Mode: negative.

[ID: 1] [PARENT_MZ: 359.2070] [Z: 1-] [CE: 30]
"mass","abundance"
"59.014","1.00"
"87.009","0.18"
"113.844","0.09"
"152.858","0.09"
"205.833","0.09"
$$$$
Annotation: Ion formula C18H31O7-; adduct and structure open. Elutes at 752 s.
Fragment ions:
  59.014: C2H3O2-
  87.009: C3H3O3-

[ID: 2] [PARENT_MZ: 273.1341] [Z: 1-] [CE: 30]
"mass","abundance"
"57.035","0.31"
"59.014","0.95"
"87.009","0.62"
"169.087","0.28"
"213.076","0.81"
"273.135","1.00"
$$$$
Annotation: Ion formula C13H21O6-; adduct and structure open. Elutes at 753 s.
Fragment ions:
  57.035: C3H5O-
  59.014: C2H3O2-
  87.009: C3H3O3-
  169.087: C9H13O3-
  213.076: C10H13O5-
  273.135: precursor

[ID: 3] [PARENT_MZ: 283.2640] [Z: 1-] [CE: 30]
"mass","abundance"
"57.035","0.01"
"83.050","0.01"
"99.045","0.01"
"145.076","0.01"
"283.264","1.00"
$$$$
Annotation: Ion formula C18H35O2-; adduct and structure open. May be an in-source fragment. Elutes at 753 s.
Fragment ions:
  57.035: C3H5O-
  83.050: C5H7O-
  99.045: C5H7O2-
  283.264: precursor

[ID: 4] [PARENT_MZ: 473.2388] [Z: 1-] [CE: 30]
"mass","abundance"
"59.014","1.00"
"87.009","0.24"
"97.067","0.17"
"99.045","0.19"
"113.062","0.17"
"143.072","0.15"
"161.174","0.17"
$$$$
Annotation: Ion formula C23H37O10-; adduct and structure open. Another ion of the same compound would help confirm this. Elutes at 752 s.
Fragment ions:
  59.014: C2H3O2-
  87.009: C3H3O3-
  97.067: C6H9O-
  99.045: C5H7O2-
  143.072: C7H11O3-

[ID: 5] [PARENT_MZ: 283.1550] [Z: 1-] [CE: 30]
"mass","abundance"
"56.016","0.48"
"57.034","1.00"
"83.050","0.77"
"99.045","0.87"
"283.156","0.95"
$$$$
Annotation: Ion formula C15H23O5-; adduct and structure open. Elutes at 755 s.
Fragment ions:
  57.034: C3H5O-
  83.050: C5H7O-
  99.045: C5H7O2-
  283.156: precursor

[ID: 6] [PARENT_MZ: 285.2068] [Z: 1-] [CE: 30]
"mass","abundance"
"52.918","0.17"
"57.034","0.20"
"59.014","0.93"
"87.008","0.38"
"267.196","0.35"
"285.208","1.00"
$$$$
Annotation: Ion formula C16H29O4-; adduct and structure open. Elutes at 752 s.
Fragment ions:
  57.034: C3H5O-
  59.014: C2H3O2-
  87.008: C3H3O3-
  267.196: C16H27O3-
  285.208: precursor

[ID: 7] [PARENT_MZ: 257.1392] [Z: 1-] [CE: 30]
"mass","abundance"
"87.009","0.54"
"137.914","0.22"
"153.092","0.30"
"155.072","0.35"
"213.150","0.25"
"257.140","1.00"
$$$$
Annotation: Ion formula C13H21O5-; adduct and structure open. Elutes at 753 s.
Fragment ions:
  87.009: C3H3O3-
  153.092: C9H13O2-
  155.072: C8H11O3-
  213.150: C12H21O3-
  257.140: precursor

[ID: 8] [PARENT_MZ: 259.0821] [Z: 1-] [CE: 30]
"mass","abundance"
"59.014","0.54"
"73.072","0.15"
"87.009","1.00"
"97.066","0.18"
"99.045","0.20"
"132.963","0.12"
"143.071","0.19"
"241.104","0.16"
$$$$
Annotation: Ion formula C11H15O7-; adduct and structure open. Elutes at 755 s.
Fragment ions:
  59.014: C2H3O2-
  87.009: C3H3O3-
  97.066: C6H9O-
  99.045: C5H7O2-
  143.071: C7H11O3-

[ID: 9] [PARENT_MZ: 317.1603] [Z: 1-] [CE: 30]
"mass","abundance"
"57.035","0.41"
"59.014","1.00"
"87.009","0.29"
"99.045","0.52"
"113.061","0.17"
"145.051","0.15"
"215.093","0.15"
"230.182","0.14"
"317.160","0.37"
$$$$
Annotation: Ion formula C15H25O7-; adduct and structure open. Elutes at 753 s.
Fragment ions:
  57.035: C3H5O-
  59.014: C2H3O2-
  87.009: C3H3O3-
  99.045: C5H7O2-
  113.061: C6H9O2-
  145.051: C6H9O4-
  215.093: C10H15O5-
  317.160: precursor

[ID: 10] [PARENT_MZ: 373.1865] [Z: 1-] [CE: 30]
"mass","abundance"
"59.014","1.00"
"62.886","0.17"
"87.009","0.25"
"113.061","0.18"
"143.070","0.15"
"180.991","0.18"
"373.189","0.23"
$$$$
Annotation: Ion formula C18H29O8-; adduct and structure open. Elutes at 754 s.
Fragment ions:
  59.014: C2H3O2-
  87.009: C3H3O3-
  113.061: C6H9O2-
  143.070: C7H11O3-
  373.189: precursor

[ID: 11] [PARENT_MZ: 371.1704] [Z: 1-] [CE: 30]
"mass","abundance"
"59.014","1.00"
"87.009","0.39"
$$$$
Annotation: Ion formula C18H27O8-; adduct and structure open. Elutes at 753 s.
Fragment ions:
  59.014: C2H3O2-
  87.009: C3H3O3-

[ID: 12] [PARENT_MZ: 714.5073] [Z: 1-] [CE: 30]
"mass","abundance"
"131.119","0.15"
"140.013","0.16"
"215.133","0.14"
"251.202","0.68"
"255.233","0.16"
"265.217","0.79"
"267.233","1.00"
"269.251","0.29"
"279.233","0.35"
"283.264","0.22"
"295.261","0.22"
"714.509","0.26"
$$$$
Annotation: Lipid: PE 17:1_17:1 (C39H74NO8P, [M-H]-). Elutes at 755 s.
Fragment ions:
  251.202: C16H27O2-
  255.233: C16H31O2-
  265.217: C17H29O2-
  267.233: C17H31O2-
  279.233: C18H31O2-
  283.264: C18H35O2-
  714.509: precursor

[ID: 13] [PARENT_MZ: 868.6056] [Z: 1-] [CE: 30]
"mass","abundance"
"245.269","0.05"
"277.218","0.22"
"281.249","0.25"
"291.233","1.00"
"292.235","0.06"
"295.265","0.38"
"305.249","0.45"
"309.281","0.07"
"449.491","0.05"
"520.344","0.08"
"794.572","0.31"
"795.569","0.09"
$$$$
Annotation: Lipid: PC 38:4 (C46H84NO8P, [M+CH3COO]-). Elutes at 754 s.
Fragment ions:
  277.218: C18H29O2-
  281.249: C18H33O2-
  291.233: C19H31O2-
  295.265: C19H35O2-
  305.249: C20H33O2-
  794.572: C45H81NO8P-

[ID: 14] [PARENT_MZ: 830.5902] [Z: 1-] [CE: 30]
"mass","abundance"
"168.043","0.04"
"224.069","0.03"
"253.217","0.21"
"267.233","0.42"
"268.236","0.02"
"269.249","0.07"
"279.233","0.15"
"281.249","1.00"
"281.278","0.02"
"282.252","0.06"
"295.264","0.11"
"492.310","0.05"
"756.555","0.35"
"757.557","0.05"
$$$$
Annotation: Lipid: PC 17:1_18:1 (C43H82NO8P, [M+CH3COO]-). Elutes at 753 s.
Fragment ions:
  168.043: C4H11NO4P-
  253.217: C16H29O2-
  267.233: C17H31O2-
  269.249: C17H33O2-
  279.233: C18H31O2-
  281.249: C18H33O2-
  295.264: C19H35O2-
  492.310: C24H47NO7P-
  756.555: C42H79NO8P-

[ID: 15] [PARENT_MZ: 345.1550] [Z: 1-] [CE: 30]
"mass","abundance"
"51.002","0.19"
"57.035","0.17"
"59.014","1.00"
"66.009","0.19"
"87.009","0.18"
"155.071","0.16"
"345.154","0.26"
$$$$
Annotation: Ion formula C16H25O8-; adduct and structure open. Elutes at 753 s.
Fragment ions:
  57.035: C3H5O-
  59.014: C2H3O2-
  87.009: C3H3O3-
  155.071: C8H11O3-
  345.154: precursor

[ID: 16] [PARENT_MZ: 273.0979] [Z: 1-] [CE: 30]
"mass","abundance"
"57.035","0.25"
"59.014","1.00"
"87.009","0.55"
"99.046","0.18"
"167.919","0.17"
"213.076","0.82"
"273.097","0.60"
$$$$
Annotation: Ion formula C12H17O7-; adduct and structure open. Elutes at 754 s.
Fragment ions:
  57.035: C3H5O-
  59.014: C2H3O2-
  87.009: C3H3O3-
  99.046: C5H7O2-
  213.076: C10H13O5-
  273.097: precursor

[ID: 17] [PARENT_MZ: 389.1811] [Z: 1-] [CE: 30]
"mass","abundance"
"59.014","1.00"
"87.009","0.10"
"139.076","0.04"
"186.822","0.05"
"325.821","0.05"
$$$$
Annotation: Ion formula C18H29O9-; adduct and structure open. Elutes at 753 s.
Fragment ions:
  59.014: C2H3O2-
  87.009: C3H3O3-
  139.076: C8H11O2-

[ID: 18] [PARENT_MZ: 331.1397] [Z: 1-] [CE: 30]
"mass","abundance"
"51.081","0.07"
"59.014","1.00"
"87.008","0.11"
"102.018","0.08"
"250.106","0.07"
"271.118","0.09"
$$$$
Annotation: Ion formula C15H23O8-; adduct and structure open. Elutes at 755 s.
Fragment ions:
  59.014: C2H3O2-
  87.008: C3H3O3-
  271.118: C13H19O6-

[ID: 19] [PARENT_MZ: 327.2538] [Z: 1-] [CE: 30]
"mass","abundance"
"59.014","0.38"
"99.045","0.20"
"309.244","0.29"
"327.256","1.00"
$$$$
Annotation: Ion formula C19H35O4-; adduct and structure open. Elutes at 753 s.
Fragment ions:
  59.014: C2H3O2-
  99.045: C5H7O2-
  309.244: C19H33O3-
  327.256: precursor

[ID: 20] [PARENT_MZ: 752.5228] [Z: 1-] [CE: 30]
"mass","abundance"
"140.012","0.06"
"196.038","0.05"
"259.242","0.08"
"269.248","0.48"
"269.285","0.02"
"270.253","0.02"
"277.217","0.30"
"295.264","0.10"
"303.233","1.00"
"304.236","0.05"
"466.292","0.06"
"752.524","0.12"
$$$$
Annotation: PE 17:0_20:4, C42H76NO8P, [M-H]-; phosphatidylethanolamine by its class-specific fragments. Elutes at 754 s.
Fragment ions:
  140.012: C2H7NO4P-
  196.038: C5H11NO5P-
  259.242: C19H31-
  269.248: C17H33O2-
  277.217: C18H29O2-
  295.264: C19H35O2-
  303.233: C20H31O2-
  752.524: precursor

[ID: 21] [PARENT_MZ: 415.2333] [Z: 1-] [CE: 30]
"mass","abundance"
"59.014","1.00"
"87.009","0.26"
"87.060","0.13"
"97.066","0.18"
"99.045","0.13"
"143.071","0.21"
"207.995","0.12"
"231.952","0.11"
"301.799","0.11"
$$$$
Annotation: Ion formula C21H35O8-; adduct and structure open. Elutes at 755 s.
Fragment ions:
  59.014: C2H3O2-
  87.009: C3H3O3-
  97.066: C6H9O-
  99.045: C5H7O2-
  143.071: C7H11O3-

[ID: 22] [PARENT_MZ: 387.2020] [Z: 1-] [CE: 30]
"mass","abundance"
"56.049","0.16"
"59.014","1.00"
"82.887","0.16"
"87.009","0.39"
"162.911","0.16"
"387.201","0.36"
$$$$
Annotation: Ion formula C19H31O8-; adduct and structure open. Elutes at 755 s.
Fragment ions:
  59.014: C2H3O2-
  87.009: C3H3O3-
  387.201: precursor

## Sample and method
Organism: Caenorhabditis elegans
Mass spectrometer: Thermo Orbitrap ID-X Tribrid
Preparation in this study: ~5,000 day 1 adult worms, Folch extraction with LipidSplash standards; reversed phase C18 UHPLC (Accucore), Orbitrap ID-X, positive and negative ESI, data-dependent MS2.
This injection: material: whole worms (day 1 adults); genotype: osm-8(dr170) ptr-23(dr180) double mutant; time: day 1 adult; medium: NGM plates with OP50, 51 mM NaCl; method: negative mode lipidomics, C18
Dataset: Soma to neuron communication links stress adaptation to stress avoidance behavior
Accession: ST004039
